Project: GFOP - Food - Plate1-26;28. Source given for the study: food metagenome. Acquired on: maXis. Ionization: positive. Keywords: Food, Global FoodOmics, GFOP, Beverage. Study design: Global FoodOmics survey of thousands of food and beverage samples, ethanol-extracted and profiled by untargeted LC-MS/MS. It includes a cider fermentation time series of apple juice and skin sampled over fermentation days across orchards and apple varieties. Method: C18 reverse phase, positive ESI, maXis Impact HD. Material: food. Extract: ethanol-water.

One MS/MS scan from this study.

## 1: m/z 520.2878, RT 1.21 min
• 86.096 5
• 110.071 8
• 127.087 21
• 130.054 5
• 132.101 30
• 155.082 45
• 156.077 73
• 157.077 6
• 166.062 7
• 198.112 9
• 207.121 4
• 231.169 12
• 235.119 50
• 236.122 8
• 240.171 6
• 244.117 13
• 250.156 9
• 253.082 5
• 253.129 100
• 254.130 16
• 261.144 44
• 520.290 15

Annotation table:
1 (520.2878): Ion C24H38N7O6+, likely [M+H]+ of C24H37N7O6; structure open. Class: Polypeptides.
Peak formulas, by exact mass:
86.096 = C5H12N+
110.071 = C5H8N3+
127.087 = C6H11N2O+
155.082 = C7H11N2O2+
156.077 = C6H10N3O2+
157.077 = C10H9N2+
231.169 = C11H23N2O3+
240.171 = C12H22N3O2+
253.129 = C11H17N4O3+
520.290 = C24H38N7O6+ (precursor)
Ranked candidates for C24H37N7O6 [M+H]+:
CCC(C)C(NC(=O)C1CCCN1C(=O)CN)C(=O)N1CCCC1C(=O)NC(Cc1cnc[nH]1)C(=O)O (in silico), p=7%
CCC(C)C(NC(=O)CNC(=O)C1CCCN1)C(=O)N1CCCC1C(=O)NC(Cc1cnc[nH]1)C(=O)O (in silico), p=7%
CC(C)CC(NC(=O)C1CCCN1C(=O)CN)C(=O)N1CCCC1C(=O)NC(Cc1cnc[nH]1)C(=O)O (in silico), p=3%
other, p=83%
